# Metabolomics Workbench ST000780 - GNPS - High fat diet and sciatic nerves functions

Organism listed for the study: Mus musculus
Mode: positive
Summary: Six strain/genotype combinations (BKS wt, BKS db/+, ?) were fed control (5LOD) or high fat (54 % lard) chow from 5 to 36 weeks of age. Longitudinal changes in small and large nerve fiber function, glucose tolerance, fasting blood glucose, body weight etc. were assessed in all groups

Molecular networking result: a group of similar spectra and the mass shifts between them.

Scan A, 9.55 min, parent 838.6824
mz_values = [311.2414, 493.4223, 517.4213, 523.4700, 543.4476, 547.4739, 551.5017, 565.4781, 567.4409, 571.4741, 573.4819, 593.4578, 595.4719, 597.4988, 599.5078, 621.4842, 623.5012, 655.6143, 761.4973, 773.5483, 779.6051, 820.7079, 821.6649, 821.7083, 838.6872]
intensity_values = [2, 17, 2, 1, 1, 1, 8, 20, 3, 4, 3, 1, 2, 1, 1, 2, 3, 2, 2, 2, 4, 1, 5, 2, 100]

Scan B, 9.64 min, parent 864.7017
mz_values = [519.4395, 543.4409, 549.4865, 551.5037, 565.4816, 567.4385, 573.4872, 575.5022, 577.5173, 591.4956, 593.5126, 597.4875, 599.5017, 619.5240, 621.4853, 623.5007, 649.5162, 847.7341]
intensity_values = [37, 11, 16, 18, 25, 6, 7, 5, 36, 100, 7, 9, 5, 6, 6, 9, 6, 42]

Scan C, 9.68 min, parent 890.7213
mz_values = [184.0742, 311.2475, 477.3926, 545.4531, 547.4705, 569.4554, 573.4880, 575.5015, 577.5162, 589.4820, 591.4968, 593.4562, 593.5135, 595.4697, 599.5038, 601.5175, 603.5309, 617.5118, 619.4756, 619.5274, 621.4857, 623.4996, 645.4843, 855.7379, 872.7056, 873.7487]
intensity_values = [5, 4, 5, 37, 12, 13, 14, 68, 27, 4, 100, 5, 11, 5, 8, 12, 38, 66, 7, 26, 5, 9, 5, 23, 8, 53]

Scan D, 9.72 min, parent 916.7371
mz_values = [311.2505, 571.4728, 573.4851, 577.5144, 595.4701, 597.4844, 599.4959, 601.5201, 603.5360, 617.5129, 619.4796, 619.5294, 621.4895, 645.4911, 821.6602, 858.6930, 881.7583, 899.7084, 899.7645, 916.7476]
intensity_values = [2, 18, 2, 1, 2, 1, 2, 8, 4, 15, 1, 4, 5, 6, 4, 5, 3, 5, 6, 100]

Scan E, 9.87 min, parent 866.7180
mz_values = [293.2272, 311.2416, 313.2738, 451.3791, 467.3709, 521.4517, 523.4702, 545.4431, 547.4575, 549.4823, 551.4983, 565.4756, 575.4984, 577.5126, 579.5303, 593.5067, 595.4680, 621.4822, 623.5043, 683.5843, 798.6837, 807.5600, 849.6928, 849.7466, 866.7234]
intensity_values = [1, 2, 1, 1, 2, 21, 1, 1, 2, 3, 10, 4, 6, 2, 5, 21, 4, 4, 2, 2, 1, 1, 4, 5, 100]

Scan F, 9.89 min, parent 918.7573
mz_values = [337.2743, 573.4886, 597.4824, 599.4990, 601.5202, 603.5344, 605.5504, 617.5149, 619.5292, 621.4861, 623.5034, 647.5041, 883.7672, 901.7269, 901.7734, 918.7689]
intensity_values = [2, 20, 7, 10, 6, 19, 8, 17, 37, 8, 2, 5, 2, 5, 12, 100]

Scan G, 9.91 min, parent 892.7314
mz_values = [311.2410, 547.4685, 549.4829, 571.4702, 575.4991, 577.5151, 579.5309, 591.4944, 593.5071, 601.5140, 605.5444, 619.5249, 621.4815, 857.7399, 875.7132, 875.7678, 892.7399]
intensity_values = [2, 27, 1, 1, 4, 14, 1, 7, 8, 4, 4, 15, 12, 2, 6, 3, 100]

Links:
B to E: +2.0162, +H2
B to G: +28.0297, +C2H4
A to B: +26.0193, +C2H2
C to G: +2.0101, +H2
G to D: +24.0057, +C2
C to F: +28.0359, +C2H4

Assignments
B: Assigned ions: 591.4956 C37H67O5+, 577.5173 C37H69O4+, 565.4816 C35H65O5+, 551.5037 C35H67O4+, 549.4865 C35H65O4+, 519.4395 C33H59O4+. C55H94NO6+; most likely C55H90O6 as [M+NH4]+. No structure assigned.
E: Fragments: 849.6928 C55H93O6+, 623.5043 C41H67O4+, 595.4680 C39H63O4+. Lipid: TG 52:7 (C55H92O6, [M+NH4]+).
G: Lipid: TG 54:8 (C57H94O6, [M+NH4]+). Sum composition; the individual chains are not resolved.
A: Lipid: TG 50:7 (C53H88O6, [M+NH4]+).
C: [M+NH4]+ of TG 54:9, C57H92O6 (rule-based lipid annotation).
D: Composition C59H98NO6+; not identified further.
F: Lipid: TG 56:9 (C59H96O6, [M+NH4]+).
